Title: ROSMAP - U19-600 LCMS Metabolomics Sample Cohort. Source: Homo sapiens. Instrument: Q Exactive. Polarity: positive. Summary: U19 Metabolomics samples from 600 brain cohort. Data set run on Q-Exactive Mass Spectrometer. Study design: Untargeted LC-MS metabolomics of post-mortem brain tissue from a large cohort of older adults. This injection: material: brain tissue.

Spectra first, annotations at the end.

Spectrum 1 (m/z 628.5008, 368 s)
Top: [89.060 [C4H9O2+]]
High: [57.071 [C4H9+]; 71.086 [C5H11+]; 85.102 [C6H13+]; 133.086 [C6H13O3+]]
Mid: [73.066 [C4H9O+]; 87.045 [C4H7O2+]; 103.040 [C4H7O3+]; 117.091 [C6H13O2+]; 177.112 [C8H17O4+]]
Low: [55.055; 69.071 [C5H9+]; 83.086; 86.105; 90.064; 91.886; 123.039; 131.070; 134.090; 158.890; 161.060; 217.123; 264.808; 322.692; 543.368]
Spectrum 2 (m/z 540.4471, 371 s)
Top: [89.060]
High: [57.071 [C4H9+]; 71.086 [C5H11+]; 85.102 [C6H13+]; 133.086]
Mid: [87.045 [C4H7O2+]; 103.039 [C4H7O3+]; 177.112; 327.201]
Low: [69.071; 72.090; 73.065; 83.086; 90.064; 91.888; 97.102; 103.076; 117.091; 125.133; 131.070; 134.089; 239.149; 283.175]
Spectrum 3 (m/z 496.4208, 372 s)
Top: [71.086 [C5H11+]; 89.060]
High: [57.071 [C4H9+]; 85.102 [C6H13+]; 133.086]
Mid: [69.071 [C5H9+]; 87.045 [C4H7O2+]; 90.064; 91.888; 103.039 [C4H7O3+]; 177.112; 283.175 [C12H27O7+]; 399.326; 479.394]
Low: [58.074; 59.050 [C3H7O+]; 72.090; 73.065 [C4H9O+]; 83.086; 99.117; 103.076 [C5H11O2+]; 107.071; 131.071; 195.123; 239.149; 284.178; 297.155; 480.398]
Spectrum 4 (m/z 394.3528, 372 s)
Top: [89.060; 195.123 [C8H19O5+]]
High: [57.071 [C4H9+]; 71.086 [C5H11+]; 133.086]
Mid: [85.102 [C6H13+]; 107.071 [C4H11O3+]; 151.097 [C6H15O4+]; 177.112; 196.126; 377.326 [C21H45O5+ loss of NH3]; 378.330]
Low: [69.071; 72.090; 90.064; 134.089]
Spectrum 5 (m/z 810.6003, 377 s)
Top: [184.073 [C5H15NO4P+]]
Mid: [86.097 [C5H12N+]; 146.982; 185.077]
Low: [60.082; 125.000]
Spectrum 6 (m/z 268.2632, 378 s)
Top: [69.071 [C5H9+]; 83.086 [C6H11+]; 268.264 [precursor]]
High: [57.071 [C4H9+]; 81.071 [C6H9+]; 95.086 [C7H11+]; 97.102 [C7H13+]; 135.117 [C10H15+]; 233.227 [C17H29+ loss of H2O + NH3]; 251.237 [C17H31O+ loss of NH3]]
Mid: [55.055 [C4H7+]; 67.055 [C5H7+]; 71.086 [C5H11+]; 85.102 [C6H13+]; 93.070 [C7H9+]; 97.065 [C6H9O+]; 100.076 [C5H10NO+]; 107.086 [C8H11+]; 109.102 [C8H13+]; 111.081 [C7H11O+]; 111.117 [C8H15+]; 114.092 [C6H12NO+]; 121.101 [C9H13+]; 123.117 [C9H15+]; 128.107 [C7H14NO+]; 149.133; 163.148; 234.230]
Spectrum 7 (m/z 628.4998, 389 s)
Top: [89.060 [C4H9O2+]]
High: [133.086 [C6H13O3+]]
Mid: [57.071 [C4H9+]; 71.086 [C5H11+]; 85.102 [C6H13+]; 87.045 [C4H7O2+]; 90.064; 91.888; 177.112 [C8H17O4+]; 415.253]
Low: [73.065; 120.096; 134.089; 315.149; 316.823; 321.889; 356.426; 383.832; 598.947]
Spectrum 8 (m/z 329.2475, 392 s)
Top: [329.247 [precursor]]
High: [67.055 [C5H7+]; 81.070 [C6H9+]; 91.055 [C7H7+]; 93.070 [C7H9+]; 95.086 [C7H11+]; 107.086 [C8H11+]; 109.102 [C8H13+]; 119.086 [C9H11+]; 121.101 [C9H13+]; 131.086 [C10H11+]; 133.101 [C10H13+]; 147.117 [C11H15+]]
Mid: [79.055 [C6H7+]; 105.070 [C8H9+]; 117.070 [C9H9+]; 123.117 [C9H15+]; 135.117 [C10H15+]; 145.101 [C11H13+]; 149.133 [C11H17+]; 159.117 [C12H15+]; 161.133 [C12H17+]; 163.148 [C12H19+]; 173.133 [C13H17+]; 175.148 [C13H19+]; 187.148 [C14H19+]; 201.164 [C15H21+]; 215.180 [C16H23+]]
Spectrum 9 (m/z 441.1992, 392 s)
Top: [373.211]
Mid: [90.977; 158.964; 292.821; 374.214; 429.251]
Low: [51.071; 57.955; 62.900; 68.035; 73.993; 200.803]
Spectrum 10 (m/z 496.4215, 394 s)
Top: [89.060]
High: [133.086; 283.175 [C12H27O7+]]
Mid: [90.064; 177.112; 284.179]
Low: [57.071 [C4H9+]; 71.086 [C5H11+]; 85.102; 87.045; 134.090; 178.116; 195.123; 239.149]
Spectrum 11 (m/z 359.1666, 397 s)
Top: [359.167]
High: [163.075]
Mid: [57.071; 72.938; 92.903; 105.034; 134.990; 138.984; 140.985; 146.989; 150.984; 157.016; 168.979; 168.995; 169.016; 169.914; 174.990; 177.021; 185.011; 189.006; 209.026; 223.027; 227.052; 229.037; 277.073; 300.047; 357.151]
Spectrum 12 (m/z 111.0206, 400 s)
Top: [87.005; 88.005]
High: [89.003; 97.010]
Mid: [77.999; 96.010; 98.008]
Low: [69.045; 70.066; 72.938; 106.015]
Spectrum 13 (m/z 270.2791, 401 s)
Top: [270.279 [precursor]]
Mid: [57.071 [C4H9+]; 88.076 [C4H10NO+]]
Low: [55.055 [C4H7+]; 59.036; 69.071 [C5H9+]; 71.086 [C5H11+]; 81.071 [C6H9+]; 83.086 [C6H11+]; 91.886; 91.889; 102.092 [C5H12NO+]; 107.086 [C8H11+]; 109.102 [C8H13+]; 116.107 [C6H14NO+]; 121.924; 137.124; 150.072; 158.154 [C9H20NO+]; 166.959; 230.141; 237.766]
Spectrum 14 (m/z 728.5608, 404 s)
Top: [339.289 [C21H39O3+]]
High: [81.070 [C6H9+]; 95.086 [C7H11+]; 184.073 [C5H15NO4P+]; 340.293; 390.277 [C20H41NO4P+]]
Mid: [55.055 [C4H7+]; 57.034 [C3H5O+]; 57.071 [C4H9+]; 67.055 [C5H7+]; 69.034 [C4H5O+]; 69.071 [C5H9+]; 71.086 [C5H11+]; 79.055 [C6H7+]; 83.086 [C6H11+]; 86.097 [C5H12N+]; 91.887; 91.889; 93.070 [C7H9+]; 97.102 [C7H13+]; 107.086 [C8H11+]; 109.102 [C8H13+]; 121.102 [C9H13+]; 123.117 [C9H15+]; 135.117 [C10H15+]; 146.982; 160.919; 292.300]
Spectrum 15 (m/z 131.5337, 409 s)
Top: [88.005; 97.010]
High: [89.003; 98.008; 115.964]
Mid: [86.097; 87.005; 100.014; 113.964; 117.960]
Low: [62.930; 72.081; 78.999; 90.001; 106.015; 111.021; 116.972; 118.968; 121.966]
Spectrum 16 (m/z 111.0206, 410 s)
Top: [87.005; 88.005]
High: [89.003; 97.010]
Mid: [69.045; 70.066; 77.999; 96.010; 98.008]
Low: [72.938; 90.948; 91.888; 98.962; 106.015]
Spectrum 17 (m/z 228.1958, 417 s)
Top: [95.086 [C7H11+]; 109.102 [C8H13+]; 175.148 [C13H19+ loss of 2 H2O + NH3]]
High: [67.055 [C5H7+]; 81.070 [C6H9+]; 83.086 [C6H11+]; 97.102 [C7H13+]; 116.952; 119.975; 163.965; 193.159 [C13H21O+ loss of H2O + NH3]]
Mid: [55.055 [C4H7+]; 69.071 [C5H9+]; 93.070 [C7H9+]; 96.090; 97.065 [C6H9O+]; 107.086 [C8H11+]; 111.081 [C7H11O+]; 117.960; 119.086 [C9H11+]; 133.101 [C10H13+ loss of C3H13NO2]; 137.097; 141.984; 145.955; 147.117 [C11H15+ loss of C2H11NO2]; 148.087; 165.963; 176.152]
Spectrum 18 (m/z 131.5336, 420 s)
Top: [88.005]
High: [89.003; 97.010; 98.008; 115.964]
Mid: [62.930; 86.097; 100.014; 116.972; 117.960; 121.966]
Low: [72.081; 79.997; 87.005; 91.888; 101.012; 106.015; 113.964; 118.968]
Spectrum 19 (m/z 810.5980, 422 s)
Top: [184.073 [C5H15NO4P+]]
High: [146.982]
Mid: [86.097 [C5H12N+]; 185.077]
Low: [60.082; 95.086; 125.000 [C2H6O4P+]]
Spectrum 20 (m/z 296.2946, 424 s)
Top: [296.295 [precursor]]
High: [57.071 [C4H9+]; 60.045 [C2H6NO+]; 69.071 [C5H9+]; 71.086 [C5H11+]; 80.948; 83.086 [C6H11+]; 91.887; 95.086 [C7H11+]; 97.102 [C7H13+]; 254.285 [C17H36N+ loss of C2H2O]; 256.264 [C16H34NO+ loss of C3H4]; 279.232]
Mid: [55.055 [C4H7+]; 67.055 [C5H7+]; 81.070 [C6H9+]; 85.102 [C6H13+]; 90.977; 93.071 [C7H9+]; 107.086 [C8H11+]; 109.101 [C8H13+]; 111.117 [C8H15+]; 121.101 [C9H13+]; 123.117 [C9H15+]; 127.112 [C8H15O+]; 135.117 [C10H15+]; 253.209; 280.235]
Spectrum 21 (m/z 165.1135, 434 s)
Top: [124.087 [C6H10N3+ loss of C2H3N]]
Mid: [59.061 [C2H7N2+]; 83.061 [C4H7N2+ loss of C4H6N2]; 107.061 [C6H7N2+ loss of C2H6N2]; 122.072 [C6H8N3+ loss of C2H5N]; 125.071; 125.082 [C5H9N4+ loss of C3H4]; 148.087 [C8H10N3+ loss of NH3]; 165.114 [precursor]]
Low: [84.960; 123.079; 125.090]
Spectrum 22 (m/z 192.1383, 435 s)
Top: [119.049 [C8H7O+ loss of C4H11N]; 192.138 [precursor]]
High: [135.044]
Mid: [53.975; 58.066 [C3H8N+]; 59.061; 82.066 [C5H8N+]; 83.061; 96.005; 100.076 [C5H10NO+ loss of C7H8]; 104.936; 109.076; 110.071; 120.053; 122.071; 124.087; 139.098; 149.082; 151.098; 152.082; 168.987; 187.201]
Low: [55.038; 64.022]

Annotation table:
1 (628.5008): Ion C32H70NO10+, likely [M+NH4]+ of C32H66O10; structure open.
Chance of each structure for C32H66O10 [M+NH4]+: CCCCCCCCCCCCCCOCCOCCOCCOCCOCCOCCOCCOCCOCCO, p=0.50; something else, p=0.50
2 (540.4471): Ion C28H62NO8+, likely [M+NH4]+ of C28H58O8; structure open. Class: Organooxygen compounds.
Chance of each structure for C28H58O8 [M+NH4]+: CCCCCCCCCCCCCCOCCOCCOCCOCCOCCOCCOCCO, p=0.48; something else, p=0.52
3 (496.4208): Ion C26H58NO7+, likely [M+NH4]+ of C26H54O7; structure open. Class: Organooxygen compounds.
Chance of each structure for C26H54O7 [M+NH4]+: 3,6,9,12,15,18-Hexaoxadotriacontan-1-ol, CCCCCCCCCCCCCCOCCOCCOCCOCCOCCOCCO, p=0.48; something else, p=0.52
4 (394.3528): Ion C21H48NO5+, likely [M+NH4]+ of C21H44O5; structure open. Class: Organooxygen compounds.
Chance of each structure for C21H44O5 [M+NH4]+: 2-[2-[2-(2-tridecoxyethoxy)ethoxy]ethoxy]ethanol, CCCCCCCCCCCCCOCCOCCOCCOCCO, p=0.30; 2-[2-[2-[2-(11-methyldodecoxy)ethoxy]ethoxy]ethoxy]ethanol, CC(C)CCCCCCCCCCOCCOCCOCCOCCO, p=0.05; something else, p=0.65
5 (810.6003): Ion C46H85NO8P+, likely [M+H]+ of C46H84NO8P; structure open.
6 (268.2632): Composition C17H34NO+; not identified further. Class: Fatty Acyls.
7 (628.4998): Ion C32H70NO10+, likely [M+NH4]+ of C32H66O10; structure open. Class: Organooxygen compounds.
Chance of each structure for C32H66O10 [M+NH4]+: CCCCCCCCCCCCCCOCCOCCOCCOCCOCCOCCOCCOCCOCCO, p=0.50; something else, p=0.50
8 (329.2475): Composition C22H33O2+; not identified further. Class: Fatty Acyls.
9 (441.1992): No annotation.
10 (496.4215): Ion C26H58NO7+, likely [M+NH4]+ of C26H54O7; structure open.
Chance of each structure for C26H54O7 [M+NH4]+: 3,6,9,12,15,18-Hexaoxadotriacontan-1-ol, CCCCCCCCCCCCCCOCCOCCOCCOCCOCCOCCO, p=0.30; CCCCCCCCCCCCC(C)OCCOCCOCCOCCOCCOCCO (in silico), p=0.07; something else, p=0.63
11 (359.1666): Unknown.
12 (111.0206): Unknown.
13 (270.2791): Ion C17H36NO+, likely [M+H]+ of C17H35NO; structure open.
Chance of each structure for C17H35NO [M+H]+: Heptadecanamide, CCCCCCCCCCCCCCCCC(N)=O, p=0.29; something else, p=0.71
14 (728.5608): Composition C41H79NO7P+; not identified further.
15 (131.5337): Unassigned.
16 (111.0206): No confident match or formula.
17 (228.1958): Composition C13H26NO2+; not identified further.
18 (131.5336): Not annotated.
19 (810.5980): Ion C46H85NO8P+, likely [M+H]+ of C46H84NO8P; structure open. Class: Glycerophospholipids.
20 (296.2946): Composition C19H38NO+; not identified further.
21 (165.1135): Composition C8H13N4+; not identified further.
22 (192.1383): Composition C12H18NO+; not identified further. Class: Benzene and substituted derivatives.
